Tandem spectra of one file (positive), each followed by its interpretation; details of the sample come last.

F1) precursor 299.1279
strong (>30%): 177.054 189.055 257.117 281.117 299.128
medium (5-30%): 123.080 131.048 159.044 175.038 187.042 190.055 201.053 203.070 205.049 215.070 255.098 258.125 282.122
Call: The ion is C18H19O4+. Confidence 0.99. Elutes at 4.1 min.

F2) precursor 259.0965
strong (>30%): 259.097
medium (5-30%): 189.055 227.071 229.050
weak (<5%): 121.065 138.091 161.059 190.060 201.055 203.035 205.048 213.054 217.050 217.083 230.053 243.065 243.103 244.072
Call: Ion C15H15O4+, likely [M+H]+ of C15H14O4; structure open. Confidence 0.89. Elutes at 4.1 min.
Chance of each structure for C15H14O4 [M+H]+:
  0.24 Xanthoxyletin, COc1c2c(cc3oc(=O)ccc13)OC(C)(C)C=C2
  0.07 5-Methoxyseselin, COc1cc2c(c3oc(=O)ccc13)C=CC(C)(C)O2
  0.69 something else

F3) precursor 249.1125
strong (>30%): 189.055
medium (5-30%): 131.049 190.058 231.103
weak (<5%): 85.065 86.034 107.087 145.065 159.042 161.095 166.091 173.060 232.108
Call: Ion C14H17O4+, likely [M+H]+ of C14H16O4; structure open. Confidence 1.00. Elutes at 3.6 min.
Chance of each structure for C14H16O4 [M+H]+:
  0.08 COc1ccc2ccc(=O)oc2c1CCC(C)O (in silico)
  0.03 7-hydroxy-8-(2-hydroxy-3-methylbutan-2-yl)chromen-2-one, CC(C)C(C)(O)c1c(O)ccc2ccc(=O)oc12
  0.89 something else

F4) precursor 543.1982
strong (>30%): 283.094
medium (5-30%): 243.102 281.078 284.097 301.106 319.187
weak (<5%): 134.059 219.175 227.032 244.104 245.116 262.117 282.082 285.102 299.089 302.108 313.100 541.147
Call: The ion is C30H32NaO8+. Confidence 0.94. Elutes at 3.9 min.

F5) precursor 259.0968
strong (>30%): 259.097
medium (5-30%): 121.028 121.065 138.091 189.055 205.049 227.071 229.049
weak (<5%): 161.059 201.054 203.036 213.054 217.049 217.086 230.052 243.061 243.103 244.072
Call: The ion is C15H15O4+. Confidence 1.00. Elutes at 4.0 min.

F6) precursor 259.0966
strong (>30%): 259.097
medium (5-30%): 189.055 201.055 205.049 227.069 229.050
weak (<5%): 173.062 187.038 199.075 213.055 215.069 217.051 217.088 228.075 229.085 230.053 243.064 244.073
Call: The ion is C15H15O4+. Confidence 1.00. Elutes at 3.5 min.

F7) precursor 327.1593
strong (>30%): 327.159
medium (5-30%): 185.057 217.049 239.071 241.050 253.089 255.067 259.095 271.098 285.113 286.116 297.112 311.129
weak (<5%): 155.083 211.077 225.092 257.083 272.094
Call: Ion C20H23O4+, likely [M+H]+ of C20H22O4; structure open. Confidence 0.95. Elutes at 5.0 min.
Chance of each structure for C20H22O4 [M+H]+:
  0.29 Dentatin, C=CC(C)(C)c1c2c(c(OC)c3ccc(=O)oc13)C=CC(C)(C)O2
  0.17 C=CC(C)(C)c1c(OC)c2c(c3ccc(=O)oc13)OC(C)(C)C=C2
  0.54 something else

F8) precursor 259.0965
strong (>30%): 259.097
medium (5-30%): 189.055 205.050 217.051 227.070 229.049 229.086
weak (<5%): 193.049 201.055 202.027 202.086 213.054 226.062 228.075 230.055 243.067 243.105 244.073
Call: Ion C15H15O4+, likely [M+H]+ of C15H14O4; structure open. Confidence 0.90. Elutes at 5.4 min.
Chance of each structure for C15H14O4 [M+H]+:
  0.24 Xanthoxyletin, COc1c2c(cc3oc(=O)ccc13)OC(C)(C)C=C2
  0.07 5-Methoxyseselin, COc1cc2c(c3oc(=O)ccc13)C=CC(C)(C)O2
  0.69 something else

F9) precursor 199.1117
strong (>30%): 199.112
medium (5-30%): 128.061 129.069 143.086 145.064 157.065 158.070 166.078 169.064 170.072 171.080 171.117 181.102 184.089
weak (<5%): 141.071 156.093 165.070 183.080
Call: The ion is C14H15O+. Confidence 1.00. Elutes at 5.0 min.

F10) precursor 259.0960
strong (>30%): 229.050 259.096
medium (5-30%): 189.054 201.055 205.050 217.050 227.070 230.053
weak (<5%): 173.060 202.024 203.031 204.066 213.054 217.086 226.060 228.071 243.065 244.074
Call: Ion C15H15O4+, likely [M+H]+ of C15H14O4; structure open. Likely class: Coumarins and derivatives. Confidence 0.90. Elutes at 4.8 min.
Chance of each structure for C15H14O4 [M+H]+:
  0.24 Xanthoxyletin, COc1c2c(cc3oc(=O)ccc13)OC(C)(C)C=C2
  0.07 5-Methoxyseselin, COc1cc2c(c3oc(=O)ccc13)C=CC(C)(C)O2
  0.69 something else

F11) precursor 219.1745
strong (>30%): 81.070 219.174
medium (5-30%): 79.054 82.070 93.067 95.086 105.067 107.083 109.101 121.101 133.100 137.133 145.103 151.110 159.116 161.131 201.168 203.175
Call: The ion is C15H23O+. Confidence 1.00. Elutes at 5.1 min.
Chance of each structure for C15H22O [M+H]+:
  0.10 alpha-Sinensal, C=CC(C)=CCC=C(C)CCC=C(C)C=O
  0.04 C=C1C=CC(C(C)CCC=C(C)C=O)CC1
  0.86 something else

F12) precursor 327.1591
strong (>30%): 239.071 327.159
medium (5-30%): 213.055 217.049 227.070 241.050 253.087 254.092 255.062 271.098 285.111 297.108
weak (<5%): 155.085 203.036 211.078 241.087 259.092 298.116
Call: Ion C20H23O4+, likely [M+H]+ of C20H22O4; structure open. Confidence 0.96. Elutes at 4.2 min.
Chance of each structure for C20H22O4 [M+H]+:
  0.29 Dentatin, C=CC(C)(C)c1c2c(c(OC)c3ccc(=O)oc13)C=CC(C)(C)O2
  0.17 C=CC(C)(C)c1c(OC)c2c(c3ccc(=O)oc13)OC(C)(C)C=C2
  0.54 something else

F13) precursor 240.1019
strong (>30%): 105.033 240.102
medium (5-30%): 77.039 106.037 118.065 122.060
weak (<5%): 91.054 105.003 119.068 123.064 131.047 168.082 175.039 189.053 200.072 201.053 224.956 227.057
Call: Ion C15H14NO2+, likely [M+H]+ of C15H13NO2; structure open. Confidence 0.90. Elutes at 4.3 min.

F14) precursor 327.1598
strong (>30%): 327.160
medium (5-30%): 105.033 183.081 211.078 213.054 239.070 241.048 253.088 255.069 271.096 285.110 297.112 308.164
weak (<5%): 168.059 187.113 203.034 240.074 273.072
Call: Ion C20H23O4+, likely [M+H]+ of C20H22O4; structure open. Confidence 0.95. Elutes at 4.8 min.
Chance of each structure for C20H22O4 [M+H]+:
  0.29 Dentatin, C=CC(C)(C)c1c2c(c(OC)c3ccc(=O)oc13)C=CC(C)(C)O2
  0.17 C=CC(C)(C)c1c(OC)c2c(c3ccc(=O)oc13)OC(C)(C)C=C2
  0.54 something else

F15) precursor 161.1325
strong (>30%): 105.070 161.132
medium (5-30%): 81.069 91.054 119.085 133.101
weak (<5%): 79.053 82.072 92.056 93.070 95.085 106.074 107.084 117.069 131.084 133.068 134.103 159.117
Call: The ion is C12H17+. Confidence 0.99. Elutes at 4.9 min.

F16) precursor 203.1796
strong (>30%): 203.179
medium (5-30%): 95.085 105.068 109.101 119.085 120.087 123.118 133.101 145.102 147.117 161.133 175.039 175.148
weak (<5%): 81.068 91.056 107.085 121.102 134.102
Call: The ion is C15H23+. Confidence 1.00. Elutes at 4.1 min.

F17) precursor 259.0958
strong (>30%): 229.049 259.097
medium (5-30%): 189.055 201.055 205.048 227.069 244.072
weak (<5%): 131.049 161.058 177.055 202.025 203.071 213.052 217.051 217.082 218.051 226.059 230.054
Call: The ion is C15H15O4+. Likely class: Coumarins and derivatives. Confidence 1.00. Elutes at 4.9 min.

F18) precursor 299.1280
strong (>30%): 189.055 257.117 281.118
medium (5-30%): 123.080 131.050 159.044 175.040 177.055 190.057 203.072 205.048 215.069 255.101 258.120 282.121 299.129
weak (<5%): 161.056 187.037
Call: The ion is C18H19O4+. Confidence 0.99. Elutes at 4.0 min.

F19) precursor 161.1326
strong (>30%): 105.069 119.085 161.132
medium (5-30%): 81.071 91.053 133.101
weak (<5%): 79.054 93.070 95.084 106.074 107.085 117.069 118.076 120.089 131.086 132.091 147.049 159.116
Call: The ion is C12H17+. Confidence 0.99. Elutes at 4.5 min.

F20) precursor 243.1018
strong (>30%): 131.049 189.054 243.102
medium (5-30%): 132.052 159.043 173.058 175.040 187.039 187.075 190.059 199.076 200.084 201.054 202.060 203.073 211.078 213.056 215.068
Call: The ion is C15H15O3+. Confidence 1.00. Elutes at 3.4 min.

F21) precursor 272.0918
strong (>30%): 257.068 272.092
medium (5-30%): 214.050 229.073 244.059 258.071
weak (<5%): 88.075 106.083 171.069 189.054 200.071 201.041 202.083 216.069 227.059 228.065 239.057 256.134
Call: Ion C15H14NO4+, likely [M+H]+ of C15H13NO4; structure open. Confidence 0.93. Elutes at 5.2 min.
Chance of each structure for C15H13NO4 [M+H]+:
  0.10 6,8-dimethoxy-3-methyl-9H-carbazole-1,4-dione, COc1cc(OC)c2[nH]c3c(c2c1)C(=O)C(C)=CC3=O
  0.07 5,7-dimethoxy-3-methyl-9H-carbazole-1,4-dione, COc1cc(OC)c2c3c([nH]c2c1)C(=O)C=C(C)C3=O
  0.04 3,6-dimethoxy-2-methyl-9H-carbazole-1,4-dione, COC1=C(C)C(=O)c2[nH]c3ccc(OC)cc3c2C1=O
  0.03 8-hydroxy-3,7-dimethoxy-4-methylindeno[1,2-b]pyridin-5-one, COc1cc2c(cc1O)-c1ncc(OC)c(C)c1C2=O
  0.76 something else

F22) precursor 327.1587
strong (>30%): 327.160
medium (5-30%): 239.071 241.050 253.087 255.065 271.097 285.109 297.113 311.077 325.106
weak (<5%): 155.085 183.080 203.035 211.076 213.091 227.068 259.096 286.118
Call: Ion C20H23O4+, likely [M+H]+ of C20H22O4; structure open. Confidence 0.96. Elutes at 4.0 min.
Chance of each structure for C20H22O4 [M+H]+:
  0.29 Dentatin, C=CC(C)(C)c1c2c(c(OC)c3ccc(=O)oc13)C=CC(C)(C)O2
  0.17 C=CC(C)(C)c1c(OC)c2c(c3ccc(=O)oc13)OC(C)(C)C=C2
  0.54 something else

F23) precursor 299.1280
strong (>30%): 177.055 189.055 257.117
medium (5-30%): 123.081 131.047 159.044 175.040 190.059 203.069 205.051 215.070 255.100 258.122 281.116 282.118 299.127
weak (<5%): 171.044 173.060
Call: The ion is C18H19O4+. Confidence 0.99. Elutes at 4.0 min.

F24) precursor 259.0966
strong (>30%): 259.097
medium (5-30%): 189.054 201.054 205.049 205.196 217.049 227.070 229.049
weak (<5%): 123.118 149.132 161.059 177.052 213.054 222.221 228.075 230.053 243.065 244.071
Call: Ion C15H15O4+, likely [M+H]+ of C15H14O4; structure open. Confidence 0.89. Elutes at 4.7 min.
Chance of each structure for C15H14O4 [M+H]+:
  0.24 Xanthoxyletin, COc1c2c(cc3oc(=O)ccc13)OC(C)(C)C=C2
  0.07 5-Methoxyseselin, COc1cc2c(c3oc(=O)ccc13)C=CC(C)(C)O2
  0.69 something else

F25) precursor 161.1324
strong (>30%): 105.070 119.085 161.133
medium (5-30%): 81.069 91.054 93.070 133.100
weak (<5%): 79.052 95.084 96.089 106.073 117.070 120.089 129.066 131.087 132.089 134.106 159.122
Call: The ion is C12H17+. Confidence 0.99. Elutes at 5.0 min.

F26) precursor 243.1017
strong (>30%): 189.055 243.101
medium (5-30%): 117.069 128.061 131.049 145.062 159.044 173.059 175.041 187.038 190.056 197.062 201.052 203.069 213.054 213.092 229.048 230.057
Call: The ion is C15H15O3+. Confidence 1.00. Elutes at 4.1 min.

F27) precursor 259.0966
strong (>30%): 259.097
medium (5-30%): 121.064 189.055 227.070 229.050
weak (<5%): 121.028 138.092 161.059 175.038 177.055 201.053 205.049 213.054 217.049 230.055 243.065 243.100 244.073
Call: The ion is C15H15O4+. Confidence 1.00. Elutes at 4.1 min.

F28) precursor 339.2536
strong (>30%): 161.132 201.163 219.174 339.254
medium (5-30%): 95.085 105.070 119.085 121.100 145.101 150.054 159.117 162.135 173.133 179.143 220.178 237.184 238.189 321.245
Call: Ion C20H35O4+, likely [M+H]+ of C20H34O4; structure open. Confidence 0.91. Elutes at 4.1 min.

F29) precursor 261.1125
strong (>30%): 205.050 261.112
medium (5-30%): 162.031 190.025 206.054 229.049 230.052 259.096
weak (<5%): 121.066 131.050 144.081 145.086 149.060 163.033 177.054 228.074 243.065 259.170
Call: Ion C15H17O4+, likely [M+H]+ of C15H16O4; structure open. Confidence 0.98. Elutes at 5.1 min.

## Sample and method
Organism or sample type: Citrus sinensis
Instrument: maXis 4G
Study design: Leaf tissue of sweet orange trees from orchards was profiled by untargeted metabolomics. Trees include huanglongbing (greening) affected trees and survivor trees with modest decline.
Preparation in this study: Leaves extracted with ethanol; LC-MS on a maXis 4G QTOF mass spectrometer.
Method: maXis 4G LC-MS
Material: leaf
Extract: ethanol
Dataset: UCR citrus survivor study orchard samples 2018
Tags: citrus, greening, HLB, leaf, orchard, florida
